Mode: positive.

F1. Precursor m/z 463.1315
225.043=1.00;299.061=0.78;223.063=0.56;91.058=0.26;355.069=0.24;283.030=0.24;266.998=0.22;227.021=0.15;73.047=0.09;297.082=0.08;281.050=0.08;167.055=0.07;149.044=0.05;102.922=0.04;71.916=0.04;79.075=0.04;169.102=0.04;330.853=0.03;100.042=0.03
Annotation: The ion is C23H22F3N2O3S+. Eluted at 7.7 min.
Annotated peaks: m/z 91.058 C4H11S+; m/z 283.030 C15H9NO3S+•; m/z 297.082 C20H10FN2+; m/z 355.069 C19H10F3N2O2+

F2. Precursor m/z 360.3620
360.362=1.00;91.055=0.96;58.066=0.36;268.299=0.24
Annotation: The ion is C25H46N+. Class: Benzene and substituted derivatives. Eluted at 7.7 min.
Annotated peaks: m/z 58.066 C3H8N+; m/z 91.055 C7H7+; m/z 268.299 C18H38N+ (loss of C7H8); m/z 360.362 C25H46N+ precursor

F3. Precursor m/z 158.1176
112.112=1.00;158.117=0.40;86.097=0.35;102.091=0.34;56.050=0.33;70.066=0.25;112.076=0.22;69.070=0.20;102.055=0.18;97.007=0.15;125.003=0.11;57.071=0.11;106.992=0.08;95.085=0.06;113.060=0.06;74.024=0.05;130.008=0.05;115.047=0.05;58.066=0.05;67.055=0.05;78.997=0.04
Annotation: Ion C8H16NO2+, likely [M+H]+ of C8H15NO2; structure open. Class: Carboxylic acids and derivatives. Eluted at 7.7 min.
Annotated peaks: m/z 56.050 C3H6N+; m/z 57.071 C4H9+; m/z 58.066 C3H8N+; m/z 67.055 C5H7+ (loss of C3H9NO2); m/z 69.070 C5H9+ (loss of C3H7NO2); m/z 70.066 C4H8N+ (loss of C4H8O2); m/z 74.024 C2H4NO2+ (loss of C6H12); m/z 86.097 C5H12N+ (loss of C3H4O2); m/z 95.085 C7H11+ (loss of CH5NO2); m/z 102.055 C4H8NO2+ (loss of C4H8); m/z 102.091 C5H12NO+ (loss of C3H4O); m/z 112.076 C6H10NO+ (loss of C2H6O); m/z 112.112 C7H14N+ (loss of CH2O2); m/z 113.060 C6H9O2+ (loss of C2H7N); m/z 158.117 C8H16NO2+ precursor

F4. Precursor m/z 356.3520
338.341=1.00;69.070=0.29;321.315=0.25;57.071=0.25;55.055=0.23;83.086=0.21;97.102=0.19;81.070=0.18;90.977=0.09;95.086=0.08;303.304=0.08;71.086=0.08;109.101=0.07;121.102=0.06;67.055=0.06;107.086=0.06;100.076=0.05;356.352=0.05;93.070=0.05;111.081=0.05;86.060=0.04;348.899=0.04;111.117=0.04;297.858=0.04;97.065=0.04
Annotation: The ion is C22H46NO2+. Class: Fatty Acyls. Eluted at 7.8 min.
Annotated peaks: m/z 55.055 C4H7+; m/z 57.071 C4H9+; m/z 67.055 C5H7+; m/z 69.070 C5H9+; m/z 71.086 C5H11+; m/z 81.070 C6H9+; m/z 83.086 C6H11+; m/z 86.060 C4H8NO+; m/z 93.070 C7H9+; m/z 95.086 C7H11+; m/z 97.065 C6H9O+; m/z 97.102 C7H13+; m/z 100.076 C5H10NO+; m/z 107.086 C8H11+; m/z 109.101 C8H13+; m/z 111.081 C7H11O+; m/z 111.117 C8H15+; m/z 121.102 C9H13+; m/z 303.304 C22H39+ (loss of 2 H2O + NH3); m/z 321.315 C22H41O+ (loss of H2O + NH3); m/z 338.341 C22H44NO+ (loss of H2O); m/z 356.352 C22H46NO2+ precursor

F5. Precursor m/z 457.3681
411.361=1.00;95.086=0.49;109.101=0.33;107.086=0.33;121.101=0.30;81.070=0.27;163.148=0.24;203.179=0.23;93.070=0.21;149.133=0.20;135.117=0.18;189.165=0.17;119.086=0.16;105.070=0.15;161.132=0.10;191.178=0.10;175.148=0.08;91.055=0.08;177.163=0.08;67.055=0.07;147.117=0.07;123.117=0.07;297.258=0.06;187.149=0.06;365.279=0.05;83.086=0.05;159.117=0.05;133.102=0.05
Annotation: Ion C30H49O3+, likely [M+H]+ of C30H48O3; structure open. Class: Prenol lipids. Eluted at 7.8 min.
Chance of each structure for C30H48O3 [M+H]+: Oleanolic acid, CC1(C)CCC2(C(=O)O)CCC3(C)C(=CCC4C5(C)CCC(O)C(C)(C)C5CCC43C)C2C1 30%; Ursolic acid, CC1CCC2(C(=O)O)CCC3(C)C(=CCC4C5(C)CCC(O)C(C)(C)C5CCC43C)C2C1C 15%; CC(C)=C1CCC2(C(=O)O)CCC3(C)C(CCC4C5(C)CCC(O)C(C)(C)C5CCC43C)C12 8%; 28-oxoallobetulin, CC1(C)CCC23CCC4(C)C(CCC5C6(C)CCC(O)C(C)(C)C6CCC54C)C2C1OC3=O 4%; Maprounic acid, CC1(C)CCC2(C(=O)O)CC=C3C(C)(CCC4C3(C)CCC3C(C)(C)C(O)CCC43C)C2C1 3%; something else 40%
Annotated peaks: m/z 67.055 C5H7+; m/z 81.070 C6H9+; m/z 83.086 C6H11+; m/z 91.055 C7H7+; m/z 93.070 C7H9+; m/z 95.086 C7H11+; m/z 105.070 C8H9+; m/z 107.086 C8H11+; m/z 109.101 C8H13+; m/z 119.086 C9H11+; m/z 121.101 C9H13+; m/z 123.117 C9H15+; m/z 133.102 C10H13+; m/z 135.117 C10H15+; m/z 147.117 C11H15+; m/z 149.133 C11H17+; m/z 159.117 C12H15+; m/z 161.132 C12H17+; m/z 163.148 C12H19+; m/z 175.148 C13H19+; m/z 187.149 C14H19+; m/z 189.165 C14H21+; m/z 203.179 C15H23+; m/z 297.258 C22H33+; m/z 411.361 C29H47O+ (loss of CH2O2)

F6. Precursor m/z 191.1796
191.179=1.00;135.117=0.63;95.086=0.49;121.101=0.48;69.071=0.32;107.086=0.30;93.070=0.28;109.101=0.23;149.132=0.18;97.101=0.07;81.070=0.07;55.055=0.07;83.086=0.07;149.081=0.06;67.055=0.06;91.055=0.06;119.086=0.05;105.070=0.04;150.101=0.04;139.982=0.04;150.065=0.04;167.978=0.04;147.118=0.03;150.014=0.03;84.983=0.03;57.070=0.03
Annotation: The ion is C14H23+. Eluted at 7.8 min.
Annotated peaks: m/z 55.055 C4H7+; m/z 57.070 C4H9+; m/z 67.055 C5H7+; m/z 69.071 C5H9+; m/z 81.070 C6H9+; m/z 83.086 C6H11+; m/z 91.055 C7H7+; m/z 93.070 C7H9+ (loss of C7H14); m/z 95.086 C7H11+ (loss of C7H12); m/z 97.101 C7H13+ (loss of C7H10); m/z 105.070 C8H9+ (loss of C6H14); m/z 107.086 C8H11+ (loss of C6H12); m/z 109.101 C8H13+ (loss of C6H10); m/z 119.086 C9H11+ (loss of C5H12); m/z 121.101 C9H13+ (loss of C5H10); m/z 135.117 C10H15+ (loss of C4H8); m/z 147.118 C11H15+ (loss of C3H8); m/z 149.132 C11H17+ (loss of C3H6); m/z 191.179 C14H23+ precursor

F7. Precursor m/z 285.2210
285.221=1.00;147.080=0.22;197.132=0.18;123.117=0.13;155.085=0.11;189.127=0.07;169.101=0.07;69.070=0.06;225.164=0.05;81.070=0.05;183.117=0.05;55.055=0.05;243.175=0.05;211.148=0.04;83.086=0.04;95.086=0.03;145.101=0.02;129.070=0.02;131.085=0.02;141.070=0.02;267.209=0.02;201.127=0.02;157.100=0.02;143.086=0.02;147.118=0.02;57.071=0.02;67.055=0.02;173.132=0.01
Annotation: Ion C20H29O+, likely [M+H]+ of C20H28O; structure open. Class: Prenol lipids. Eluted at 7.9 min.
Chance of each structure for C20H28O [M+H]+: 7-Dehydroabietanone, CC(C)c1ccc2c(c1)C(=O)CC1C(C)(C)CCCC21C 49%; something else 51%
Annotated peaks: m/z 55.055 C4H7+; m/z 57.071 C4H9+; m/z 67.055 C5H7+; m/z 69.070 C5H9+; m/z 81.070 C6H9+; m/z 83.086 C6H11+; m/z 95.086 C7H11+; m/z 123.117 C9H15+; m/z 129.070 C10H9+; m/z 131.085 C10H11+; m/z 141.070 C11H9+; m/z 143.086 C11H11+; m/z 145.101 C11H13+; m/z 147.080 C10H11O+; m/z 147.118 C11H15+; m/z 155.085 C12H11+; m/z 169.101 C13H13+; m/z 173.132 C13H17+; m/z 183.117 C14H15+; m/z 189.127 C13H17O+ (loss of C7H12); m/z 197.132 C15H17+ (loss of C5H12O); m/z 201.127 C14H17O+ (loss of C6H12); m/z 211.148 C16H19+ (loss of C4H10O); m/z 225.164 C17H21+ (loss of C3H8O); m/z 243.175 C17H23O+ (loss of C3H6); m/z 285.221 C20H29O+ precursor

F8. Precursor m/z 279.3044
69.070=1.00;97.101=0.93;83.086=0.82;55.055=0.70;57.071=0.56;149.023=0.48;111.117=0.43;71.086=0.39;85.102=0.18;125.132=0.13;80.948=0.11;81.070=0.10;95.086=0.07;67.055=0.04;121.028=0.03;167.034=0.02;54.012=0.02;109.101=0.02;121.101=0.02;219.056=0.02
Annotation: The ion is C20H39+. Eluted at 7.9 min.
Annotated peaks: m/z 55.055 C4H7+; m/z 57.071 C4H9+; m/z 67.055 C5H7+; m/z 69.070 C5H9+; m/z 71.086 C5H11+; m/z 81.070 C6H9+; m/z 83.086 C6H11+; m/z 85.102 C6H13+; m/z 95.086 C7H11+; m/z 97.101 C7H13+; m/z 111.117 C8H15+; m/z 125.132 C9H17+

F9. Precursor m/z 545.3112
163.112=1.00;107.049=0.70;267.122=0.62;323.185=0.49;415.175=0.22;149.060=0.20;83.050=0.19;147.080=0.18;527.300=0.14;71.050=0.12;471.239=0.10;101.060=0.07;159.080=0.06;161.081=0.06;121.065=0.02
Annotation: The ion is C31H45O8+. Class: Benzene and substituted derivatives. Eluted at 8.1 min.
Annotated peaks: m/z 71.050 C4H7O+; m/z 83.050 C5H7O+; m/z 101.060 C5H9O2+; m/z 107.049 C7H7O+; m/z 147.080 C10H11O+; m/z 149.060 C9H9O2+; m/z 159.080 C11H11O+; m/z 161.081 C7H13O4+; m/z 163.112 C11H15O+; m/z 267.122 C14H19O5+; m/z 323.185 C18H27O5+; m/z 415.175 C23H27O7+; m/z 471.239 C27H35O7+ (loss of C4H10O); m/z 527.300 C31H43O7+ (loss of H2O)

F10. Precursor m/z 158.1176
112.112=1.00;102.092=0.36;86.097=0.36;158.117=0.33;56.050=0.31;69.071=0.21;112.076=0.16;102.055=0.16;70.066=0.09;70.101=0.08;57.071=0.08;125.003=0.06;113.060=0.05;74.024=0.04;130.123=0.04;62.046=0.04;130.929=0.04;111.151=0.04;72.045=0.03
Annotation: Ion C8H16NO2+, likely [M+H]+ of C8H15NO2; structure open. Eluted at 8.1 min.
Chance of each structure for C8H15NO2 [M+H]+: 2-(ethenylamino)-4-methylpentanoic acid, C=CNC(CC(C)C)C(=O)O 12%; 2-methyl-4-(2-methylpropyl)-1,3-oxazolidin-5-one, CC(C)CC1NC(C)OC1=O 4%; something else 84%
Annotated peaks: m/z 56.050 C3H6N+; m/z 57.071 C4H9+; m/z 69.071 C5H9+ (loss of C3H7NO2); m/z 70.066 C4H8N+ (loss of C4H8O2); m/z 74.024 C2H4NO2+ (loss of C6H12); m/z 86.097 C5H12N+ (loss of C3H4O2); m/z 102.055 C4H8NO2+ (loss of C4H8); m/z 102.092 C5H12NO+ (loss of C3H4O); m/z 112.076 C6H10NO+ (loss of C2H6O); m/z 112.112 C7H14N+ (loss of CH2O2); m/z 113.060 C6H9O2+ (loss of C2H7N); m/z 158.117 C8H16NO2+ precursor

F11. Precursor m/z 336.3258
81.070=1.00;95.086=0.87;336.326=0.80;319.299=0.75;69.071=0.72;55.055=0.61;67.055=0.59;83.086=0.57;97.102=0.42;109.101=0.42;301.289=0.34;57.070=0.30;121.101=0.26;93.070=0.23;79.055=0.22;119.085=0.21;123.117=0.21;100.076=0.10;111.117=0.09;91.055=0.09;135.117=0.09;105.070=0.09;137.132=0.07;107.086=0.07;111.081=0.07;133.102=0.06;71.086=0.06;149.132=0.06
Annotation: The ion is C22H42NO+. Eluted at 8.1 min.
Annotated peaks: m/z 55.055 C4H7+; m/z 57.070 C4H9+; m/z 67.055 C5H7+; m/z 69.071 C5H9+; m/z 71.086 C5H11+; m/z 79.055 C6H7+; m/z 81.070 C6H9+; m/z 83.086 C6H11+; m/z 91.055 C7H7+; m/z 93.070 C7H9+; m/z 95.086 C7H11+; m/z 97.102 C7H13+; m/z 100.076 C5H10NO+; m/z 105.070 C8H9+; m/z 107.086 C8H11+; m/z 109.101 C8H13+; m/z 111.081 C7H11O+; m/z 111.117 C8H15+; m/z 119.085 C9H11+; m/z 121.101 C9H13+; m/z 123.117 C9H15+; m/z 133.102 C10H13+; m/z 135.117 C10H15+; m/z 137.132 C10H17+; m/z 301.289 C22H37+ (loss of H2O + NH3); m/z 319.299 C22H39O+ (loss of NH3); m/z 336.326 C22H42NO+ precursor

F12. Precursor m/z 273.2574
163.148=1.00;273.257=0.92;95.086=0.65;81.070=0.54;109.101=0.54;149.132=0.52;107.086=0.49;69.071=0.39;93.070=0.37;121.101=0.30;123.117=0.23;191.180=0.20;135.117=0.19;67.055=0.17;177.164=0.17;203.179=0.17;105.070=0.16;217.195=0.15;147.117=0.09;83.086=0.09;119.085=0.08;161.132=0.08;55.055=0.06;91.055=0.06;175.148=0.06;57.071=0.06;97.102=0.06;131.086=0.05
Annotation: The ion is C20H33+. Eluted at 8.2 min.
Annotated peaks: m/z 55.055 C4H7+; m/z 57.071 C4H9+; m/z 67.055 C5H7+; m/z 69.071 C5H9+; m/z 81.070 C6H9+; m/z 83.086 C6H11+; m/z 91.055 C7H7+; m/z 93.070 C7H9+; m/z 95.086 C7H11+; m/z 97.102 C7H13+; m/z 105.070 C8H9+; m/z 107.086 C8H11+; m/z 109.101 C8H13+; m/z 119.085 C9H11+; m/z 121.101 C9H13+; m/z 123.117 C9H15+; m/z 131.086 C10H11+; m/z 135.117 C10H15+; m/z 147.117 C11H15+; m/z 149.132 C11H17+; m/z 161.132 C12H17+; m/z 163.148 C12H19+; m/z 175.148 C13H19+ (loss of C7H14); m/z 177.164 C13H21+ (loss of C7H12); m/z 191.180 C14H23+ (loss of C6H10); m/z 203.179 C15H23+ (loss of C5H10); m/z 217.195 C16H25+ (loss of C4H8); m/z 273.257 C20H33+ precursor

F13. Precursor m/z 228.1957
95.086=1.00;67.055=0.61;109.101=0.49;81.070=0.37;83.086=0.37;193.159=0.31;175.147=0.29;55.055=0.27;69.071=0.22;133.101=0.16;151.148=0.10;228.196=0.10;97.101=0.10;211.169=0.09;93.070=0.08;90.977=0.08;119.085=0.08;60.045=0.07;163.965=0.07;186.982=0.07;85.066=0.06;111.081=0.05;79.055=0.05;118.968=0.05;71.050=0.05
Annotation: The ion is C13H26NO2+. Eluted at 8.3 min.
Annotated peaks: m/z 55.055 C4H7+; m/z 60.045 C2H6NO+; m/z 67.055 C5H7+; m/z 69.071 C5H9+; m/z 71.050 C4H7O+; m/z 79.055 C6H7+; m/z 81.070 C6H9+; m/z 83.086 C6H11+; m/z 85.066 C5H9O+; m/z 93.070 C7H9+; m/z 95.086 C7H11+; m/z 97.101 C7H13+; m/z 109.101 C8H13+; m/z 111.081 C7H11O+; m/z 119.085 C9H11+; m/z 133.101 C10H13+ (loss of C3H13NO2); m/z 151.148 C11H19+ (loss of C2H7NO2); m/z 175.147 C13H19+ (loss of 2 H2O + NH3); m/z 193.159 C13H21O+ (loss of H2O + NH3); m/z 211.169 C13H23O2+ (loss of NH3); m/z 228.196 C13H26NO2+ precursor

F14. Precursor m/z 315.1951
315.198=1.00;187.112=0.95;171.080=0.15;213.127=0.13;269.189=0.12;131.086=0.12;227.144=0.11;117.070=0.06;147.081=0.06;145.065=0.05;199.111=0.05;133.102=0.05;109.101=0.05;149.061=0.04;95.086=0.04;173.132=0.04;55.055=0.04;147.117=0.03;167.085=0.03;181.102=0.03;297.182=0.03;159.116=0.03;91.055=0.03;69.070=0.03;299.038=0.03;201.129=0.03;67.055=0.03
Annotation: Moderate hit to 1,4a-dimethyl-9-oxo-7-propan-2-yl-3,4,10,10a-tetrahydro-2H-phenanthrene-1-carboxylic acid, CC(C)c1ccc2c(c1)C(=O)CC1C(C)(C(=O)O)CCCC21C; C20H26O3 as [M+H]+. The formula is firmer than the structure. Belongs to Prenol lipids. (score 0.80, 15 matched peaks). Eluted at 8.3 min.
Annotated peaks: m/z 69.070 C5H9+; m/z 109.101 C8H13+; m/z 117.070 C9H9+; m/z 131.086 C10H11+; m/z 133.102 C10H13+; m/z 145.065 C10H9O+; m/z 147.081 C10H11O+; m/z 147.117 C11H15+; m/z 159.116 C12H15+; m/z 171.080 C12H11O+; m/z 173.132 C13H17+; m/z 181.102 C14H13+; m/z 187.112 C13H15O+; m/z 213.127 C15H17O+; m/z 227.144 C16H19O+ (loss of C4H8O2); m/z 269.189 C19H25O+ (loss of CH2O2); m/z 315.198 C20H27O3+ precursor

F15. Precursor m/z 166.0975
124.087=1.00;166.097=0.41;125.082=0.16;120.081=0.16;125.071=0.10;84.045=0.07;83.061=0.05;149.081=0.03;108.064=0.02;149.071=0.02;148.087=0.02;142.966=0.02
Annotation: Ion C8H12N3O+, likely [M+H]+ of C8H11N3O; structure open. Eluted at 8.4 min.
Chance of each structure for C8H11N3O [M+H]+: N-(2,5-dimethylpyrimidin-4-yl)acetamide, CC(=O)Nc1nc(C)ncc1C (in silico) 9%; CC(=O)Nc1cnc(C)nc1C (in silico) 4%; CC(=O)Nc1nc(C)cnc1C (in silico) 4%; something else 83%
Annotated peaks: m/z 83.061 C4H7N2+ (loss of C4H5NO); m/z 84.045 C4H6NO+ (loss of C4H6N2); m/z 124.087 C6H10N3+ (loss of C2H2O); m/z 125.071 C6H9N2O+ (loss of C2H3N); m/z 166.097 C8H12N3O+ precursor

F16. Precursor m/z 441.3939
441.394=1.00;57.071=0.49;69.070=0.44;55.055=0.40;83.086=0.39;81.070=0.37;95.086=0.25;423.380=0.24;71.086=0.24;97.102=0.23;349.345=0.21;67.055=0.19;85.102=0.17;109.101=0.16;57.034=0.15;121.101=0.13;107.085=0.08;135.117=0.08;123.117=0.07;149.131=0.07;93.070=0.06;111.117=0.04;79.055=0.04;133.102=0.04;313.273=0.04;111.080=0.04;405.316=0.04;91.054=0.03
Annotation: The ion is C27H53O4+. Class: Glycerolipids. Eluted at 8.5 min.
Annotated peaks: m/z 55.055 C4H7+; m/z 57.034 C3H5O+; m/z 57.071 C4H9+; m/z 67.055 C5H7+; m/z 69.070 C5H9+; m/z 71.086 C5H11+; m/z 79.055 C6H7+; m/z 81.070 C6H9+; m/z 83.086 C6H11+; m/z 85.102 C6H13+; m/z 91.054 C7H7+; m/z 93.070 C7H9+; m/z 95.086 C7H11+; m/z 97.102 C7H13+; m/z 107.085 C8H11+; m/z 109.101 C8H13+; m/z 111.080 C7H11O+; m/z 111.117 C8H15+; m/z 121.101 C9H13+; m/z 123.117 C9H15+; m/z 133.102 C10H13+; m/z 135.117 C10H15+; m/z 313.273 C19H37O3+; m/z 349.345 C24H45O+ (loss of C3H8O3); m/z 441.394 C27H53O4+ precursor

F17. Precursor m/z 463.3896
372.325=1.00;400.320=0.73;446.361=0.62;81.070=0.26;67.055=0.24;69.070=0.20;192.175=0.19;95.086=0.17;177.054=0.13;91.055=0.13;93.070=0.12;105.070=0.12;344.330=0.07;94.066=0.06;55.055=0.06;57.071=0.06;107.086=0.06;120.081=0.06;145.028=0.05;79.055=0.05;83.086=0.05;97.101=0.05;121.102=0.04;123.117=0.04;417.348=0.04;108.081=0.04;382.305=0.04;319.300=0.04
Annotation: The ion is C28H51N2O3+. Eluted at 8.5 min.
Annotated peaks: m/z 55.055 C4H7+; m/z 57.071 C4H9+; m/z 67.055 C5H7+; m/z 69.070 C5H9+; m/z 79.055 C6H7+; m/z 81.070 C6H9+; m/z 83.086 C6H11+; m/z 91.055 C7H7+; m/z 93.070 C7H9+; m/z 94.066 C6H8N+; m/z 95.086 C7H11+; m/z 97.101 C7H13+; m/z 105.070 C8H9+; m/z 107.086 C8H11+; m/z 120.081 C8H10N+; m/z 121.102 C9H13+; m/z 123.117 C9H15+; m/z 145.028 C9H5O2+; m/z 177.054 C10H9O3+; m/z 192.175 C13H22N+; m/z 344.330 C24H42N+; m/z 372.325 C25H42NO+ (loss of C3H9NO2); m/z 400.320 C26H42NO2+ (loss of C2H9NO); m/z 446.361 C28H48NO3+ (loss of NH3)

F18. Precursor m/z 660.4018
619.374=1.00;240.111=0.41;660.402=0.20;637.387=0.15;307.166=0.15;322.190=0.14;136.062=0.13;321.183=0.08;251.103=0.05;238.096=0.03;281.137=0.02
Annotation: No confident match or formula. Eluted at 8.6 min.

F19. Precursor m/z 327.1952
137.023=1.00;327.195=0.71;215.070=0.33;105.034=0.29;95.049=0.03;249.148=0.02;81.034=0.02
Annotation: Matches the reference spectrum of Octabenzone. Formula C21H26O3, ion [M+H]+, structure CCCCCCCCOc1ccc(C(=O)c2ccccc2)c(O)c1. Belongs to Benzenoids > Benzene and substituted derivatives. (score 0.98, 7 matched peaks). Eluted at 8.6 min.
Annotated peaks: m/z 81.034 C5H5O+; m/z 95.049 C6H7O+; m/z 105.034 C7H5O+ benzoyl; m/z 137.023 C7H5O3+; m/z 215.070 C13H11O3+ (*Oc1ccc(C(=O)c2ccccc2)c(O)c1); m/z 249.148 C15H21O3+ (loss of C6H6); m/z 327.195 C21H27O3+ precursor

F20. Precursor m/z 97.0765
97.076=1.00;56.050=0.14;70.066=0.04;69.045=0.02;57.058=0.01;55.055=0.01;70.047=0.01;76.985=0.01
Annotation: The ion is C5H9N2+. Class: Azoles. Eluted at 8.7 min.
Annotated peaks: m/z 55.055 C4H7+ (loss of CH2N2); m/z 56.050 C3H6N+ (loss of C2H3N); m/z 69.045 C3H5N2+ (loss of C2H4); m/z 70.066 C4H8N+ (loss of HCN); m/z 97.076 C5H9N2+ precursor

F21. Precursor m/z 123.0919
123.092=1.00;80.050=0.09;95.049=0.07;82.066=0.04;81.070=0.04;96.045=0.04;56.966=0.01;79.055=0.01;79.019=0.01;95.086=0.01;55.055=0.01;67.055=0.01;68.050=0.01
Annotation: The ion is C7H11N2+. Eluted at 8.7 min.
Annotated peaks: m/z 55.055 C4H7+ (loss of C3H4N2); m/z 67.055 C5H7+ (loss of C2H4N2); m/z 68.050 C4H6N+ (loss of C3H5N); m/z 79.055 C6H7+ (loss of CH4N2); m/z 80.050 C5H6N+ (loss of C2H5N); m/z 81.070 C6H9+ (loss of CH2N2); m/z 82.066 C5H8N+ (loss of C2H3N); m/z 123.092 C7H11N2+ precursor

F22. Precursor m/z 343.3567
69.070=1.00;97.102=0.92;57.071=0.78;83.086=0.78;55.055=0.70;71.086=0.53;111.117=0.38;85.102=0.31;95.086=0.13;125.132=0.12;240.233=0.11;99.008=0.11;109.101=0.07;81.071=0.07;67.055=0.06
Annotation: Ion C22H47O2+, likely [M+H]+ of C22H46O2; structure open. Class: Fatty Acyls. Eluted at 8.7 min.
Chance of each structure for C22H46O2 [M+H]+: 1,22-Docosanediol, OCCCCCCCCCCCCCCCCCCCCCCO 6%; docosane-1,13-diol, CCCCCCCCCC(O)CCCCCCCCCCCCO 5%; CC(O)CCCCCCCCCCCCCCCCCCCCO (in silico) 3%; CCCCCCCCCCC(O)CCCCCCCCCCCO (in silico) 3%; something else 83%
Annotated peaks: m/z 55.055 C4H7+; m/z 57.071 C4H9+; m/z 67.055 C5H7+; m/z 69.070 C5H9+; m/z 71.086 C5H11+; m/z 81.071 C6H9+; m/z 83.086 C6H11+; m/z 85.102 C6H13+; m/z 95.086 C7H11+; m/z 97.102 C7H13+; m/z 109.101 C8H13+; m/z 111.117 C8H15+; m/z 125.132 C9H17+

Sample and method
Acquired on: Q Exactive Plus
Setting: city: Blue Springs
Material: backyard soil
Extract: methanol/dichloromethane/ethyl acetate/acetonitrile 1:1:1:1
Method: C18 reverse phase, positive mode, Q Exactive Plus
State: MO
Dataset: Universtiy of Oklahoma USA soils 2019
Keywords: soil, citizen science
MassIVE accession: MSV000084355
